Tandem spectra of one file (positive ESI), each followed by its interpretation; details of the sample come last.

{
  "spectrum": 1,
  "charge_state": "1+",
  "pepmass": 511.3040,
  "peaks": [[69.0698, 18, "C5H9+"], [81.0697, 32, "C6H9+"], [83.0853, 13, "C6H11+"], [93.0696, 13, "C7H9+"], [95.0852, 22, "C7H11+"], [99.0802, 10, "C6H11O+"], [105.0697, 10, "C8H9+"], [107.0852, 19, "C8H11+"], [109.1010, 12, "C8H13+"], [111.0801, 27, "C7H11O+"], [119.0851, 9, "C9H11+"], [121.1007, 16], [123.1162, 14, "C9H15+"], [139.1115, 15, "C9H15O+"], [145.1006, 9, "C11H13+"], [155.0852, 11, "C12H11+"], [157.1007, 23, "C12H13+"], [169.1006, 9, "C13H13+"], [183.1165, 10, "C14H15+"], [195.1161, 14, "C15H15+"], [197.1319, 12, "C15H17+"], [207.1164, 11, "C16H15+"], [209.1318, 17, "C16H17+"], [221.1319, 12, "C17H17+"], [223.1479, 14, "C17H19+"], [249.1634, 28, "C19H21+"], [251.1789, 16, "C19H23+"], [265.1584, 12, "C19H21O+"], [266.1659, 9, "C19H22O+•"], [301.1938, 9, "C23H25+"], [337.1586, 28], [338.2761, 9], [389.2825, 40, "C28H37O+"], [407.2936, 16, "C28H39O2+"], [493.2920, 11, "C31H41O5+"], [511.3048, 100, "C31H43O6+ (precursor)"]]
}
Formula only (level 4): ion C31H43O6+; adduct uncertain. Retention time: 6.2 min.

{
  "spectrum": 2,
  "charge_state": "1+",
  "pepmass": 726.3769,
  "peaks": [[165.0882, 2], [195.0985, 3], [217.0804, 5, "C8H13N2O5+"], [249.1060, 7], [275.1208, 3], [287.1224, 2], [293.1330, 9, "C20H18FO+"], [297.1458, 3], [319.1478, 10], [325.1586, 3], [351.1739, 100], [352.1763, 8], [392.1813, 13, "C20H22N7O2+"], [417.2365, 2], [447.2459, 2], [449.2611, 4], [493.2882, 3], [499.2444, 2], [542.2456, 5], [554.2493, 2], [575.2932, 3], [586.2725, 4], [618.2956, 7, "C38H40N3O5+"], [650.3248, 10], [651.3275, 4], [662.3252, 3], [676.3362, 2], [694.3495, 67, "C39H45FN7O4+"], [695.3518, 18], [726.3757, 61, "C40H49FN7O5+ (precursor)"]]
}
Formula C40H48FN7O5 ([M+H]+), rings plus double bonds: 20. No structure assigned. Retention time: 6.7 min.

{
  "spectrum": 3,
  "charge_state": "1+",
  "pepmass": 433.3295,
  "peaks": [[67.0542, 2, "C5H7+"], [85.0645, 6, "C5H9O+"], [95.0853, 2, "C7H11+"], [107.0852, 3, "C8H11+"], [113.0594, 5], [121.1007, 3], [135.1166, 3, "C10H15+"], [145.1009, 3, "C11H13+"], [147.1164, 6, "C11H15+"], [159.1164, 4, "C12H15+"], [161.1320, 28, "C12H17+"], [162.1353, 2], [163.1112, 2, "C11H15O+"], [173.1321, 2, "C13H17+"], [254.1973, 3], [255.2100, 28, "C19H27+"], [256.2133, 4], [271.2050, 3, "C19H27O+"], [272.2082, 4], [273.2205, 100, "C19H29O+"], [274.2238, 12], [357.2778, 6], [414.3065, 4], [415.3191, 24], [416.3227, 4], [433.3333, 8, "C27H45O4+ (precursor)"]]
}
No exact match. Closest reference: Tigogenin, CC1CCC2(OC1)OC1CC3C4CCC5CC(O)CCC5(C)C4CCC3(C)C1C2C ([M+H]+ 417.3363), shifted by +15.9949 (+O). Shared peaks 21, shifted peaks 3. That gives C27H44O4 ([M+H]+). Treat the relationship as a lead only. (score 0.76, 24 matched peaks). Retention time: 6.5 min.

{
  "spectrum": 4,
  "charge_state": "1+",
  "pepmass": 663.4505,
  "peaks": [[57.0700, 15, "C4H9+"], [327.0768, 19, "C18H16O4P+"], [383.1392, 48, "C22H24O4P+"], [384.1428, 6], [439.2017, 74, "C26H32O4P+"], [440.2051, 11], [495.2643, 100, "C30H40O4P+"], [496.2676, 17], [551.3270, 30, "C34H48O4P+"], [552.3304, 6], [607.3890, 15, "C38H56O4P+"], [608.3927, 4], [663.4504, 4, "C42H64O4P+ (precursor)"]]
}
Ion formula C42H64O4P+; adduct and structure open. Likely class: Organic phosphoric acids and derivatives. Estimated probability 0.95. Retention time: 11.2 min.

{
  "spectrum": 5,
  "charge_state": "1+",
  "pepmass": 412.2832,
  "peaks": [[55.0544, 6, "C4H7+"], [57.0700, 18, "C4H9+"], [69.0698, 100, "C5H9+"], [70.0731, 6], [81.0697, 10, "C6H9+"], [83.0852, 29, "C6H11+"], [95.0852, 13, "C7H11+"], [107.0852, 7, "C8H11+"], [109.1009, 25, "C8H13+"], [119.0852, 7, "C9H11+"], [123.1164, 9, "C9H15+"], [125.1321, 10, "C9H17+"], [143.0851, 11, "C11H11+"], [170.1170, 16, "C9H16NO2+"], [173.0956, 7, "C12H13O+"], [175.1114, 6, "C12H15O+"], [182.1170, 66, "C10H16NO2+"], [191.1061, 8, "C12H15O2+"], [196.0961, 9, "C10H14NO3+"], [196.1328, 7, "C11H18NO2+"], [201.1269, 6, "C14H17O+"], [213.1630, 14, "C16H21+"], [214.1067, 93], [215.1103, 6], [217.1942, 8, "C16H25+"], [224.1641, 6, "C13H22NO2+"], [225.1630, 11, "C17H21+"], [231.1734, 8, "C16H23O+"], [267.1736, 7, "C19H23O+"], [269.1890, 7, "C19H25O+"], [285.1841, 9, "C19H25O2+"], [287.1992, 11, "C19H27O2+"], [315.2309, 7, "C21H31O2+"], [384.2891, 6, "C25H38NO2+"], [394.2727, 20, "C26H36NO2+"], [412.2823, 39, "C26H38NO3+ (precursor)"]]
}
Ion formula C26H38NO3+; adduct and structure open. Estimated probability 0.93. Retention time: 8.7 min.

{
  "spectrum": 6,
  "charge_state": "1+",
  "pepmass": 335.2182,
  "peaks": [[67.0542, 1, "C5H7+"], [69.0698, 1, "C5H9+"], [81.0697, 2, "C6H9+"], [93.0696, 1, "C7H9+"], [95.0849, 2, "C7H11+"], [107.0852, 1, "C8H11+"], [109.1009, 1, "C8H13+"], [113.0710, 1], [119.0852, 1, "C9H11+"], [121.1011, 1], [123.0436, 1, "C7H7O2+"], [133.0641, 1, "C9H9O+"], [145.1011, 1, "C11H13+"], [147.1162, 1], [151.0748, 1, "C9H11O2+"], [153.0881, 16, "C7H14NaO2+"], [161.0958, 1, "C11H13O+"], [163.1118, 1, "C11H15O+"], [194.1149, 1], [205.1194, 10, "C11H18NaO2+"], [206.1230, 2], [229.9589, 3], [238.9707, 1], [257.0803, 3], [270.0421, 1], [271.0451, 2], [281.1428, 1], [288.0523, 1], [289.0544, 2], [293.0588, 1], [294.0598, 3], [295.0587, 1], [312.0718, 1], [313.0684, 1], [317.1765, 1], [335.2185, 100, "C18H32NaO4+ (precursor)"]]
}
C18H32NaO4+; most likely C18H32O4 as [M+Na]+. No structure assigned. Estimated probability 0.95. Retention time: 6.3 min.

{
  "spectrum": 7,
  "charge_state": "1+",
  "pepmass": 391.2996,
  "peaks": [[55.0544, 6, "C4H7+"], [57.0700, 21, "C4H9+"], [67.0542, 3], [69.0698, 100, "C5H9+"], [70.0731, 3], [71.0854, 9, "C5H11+"], [81.0696, 9, "C6H9+"], [83.0852, 24, "C6H11+"], [95.0853, 7, "C7H11+"], [109.1009, 9, "C8H13+"], [123.1165, 4, "C9H15+"], [125.1320, 6, "C9H17+"], [149.0228, 41], [150.0263, 2], [167.0333, 5], [171.0799, 5, "C12H11O+"], [173.0955, 12, "C12H13O+"], [183.1163, 4, "C14H15+"], [195.1163, 4, "C15H15+"], [199.1111, 4, "C14H15O+"], [211.1110, 4, "C15H15O+"], [213.1265, 6, "C15H17O+"], [221.1322, 3], [223.1112, 2], [223.1471, 3], [225.1265, 9, "C16H17O+"], [237.1264, 3], [239.1422, 4, "C17H19O+"], [247.1475, 3], [249.1630, 4], [251.1422, 7, "C18H19O+"], [265.1580, 13, "C19H21O+"], [266.1655, 27, "C19H22O+•"], [267.1727, 12, "C19H23O+"], [373.2872, 2], [391.2980, 81, "C28H39O+ (precursor)"]]
}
Ion formula C28H39O+; adduct and structure open. Possibly formed in the source. Estimated probability 0.93. Retention time: 8.5 min.

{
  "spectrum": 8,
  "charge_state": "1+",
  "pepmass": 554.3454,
  "peaks": [[55.0544, 6, "C4H7+"], [58.0653, 9, "C3H8N+"], [67.0542, 8, "C5H7+"], [79.0540, 7, "C6H7+"], [81.0697, 14, "C6H9+"], [84.0442, 7, "C4H6NO+"], [93.0697, 9, "C7H9+"], [95.0852, 12, "C7H11+"], [105.0696, 23, "C8H9+"], [107.0853, 17, "C8H11+"], [109.1009, 13, "C8H13+"], [119.0852, 13, "C9H11+"], [121.1008, 8], [131.0852, 8, "C10H11+"], [133.1009, 7, "C10H13+"], [137.0958, 22, "C9H13O+"], [138.0547, 10, "C7H8NO2+"], [145.1008, 30, "C11H13+"], [159.1162, 15, "C12H15+"], [161.1320, 7, "C12H17+"], [170.0443, 9, "C7H8NO4+"], [173.1321, 8, "C13H17+"], [178.0858, 49, "C10H12NO2+"], [182.0806, 8, "C9H12NO3+"], [201.1632, 100, "C15H21+"], [202.1667, 8], [229.1942, 9, "C17H25+"], [314.1742, 13, "C19H24NO3+"], [326.2110, 10, "C21H28NO2+"], [332.1844, 6, "C19H26NO4+"], [354.2416, 9, "C23H32NO2+"], [364.2259, 10, "C24H30NO2+"], [382.2363, 28, "C24H32NO3+"], [518.3250, 9, "C33H44NO4+"], [536.3363, 15, "C33H46NO5+"], [554.3459, 7, "C33H48NO6+ (precursor)"]]
}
Precursor ion composition C33H48NO6+; no structure assigned. Retention time: 8.6 min.

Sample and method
Species: Alternaria
Acquired on: Q Exactive
Method: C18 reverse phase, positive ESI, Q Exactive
Material: fungal culture extract
Extract: ethyl acetate
Time: 3 weeks
Dataset: Chemical and Genetic Fungal Diversity
MassIVE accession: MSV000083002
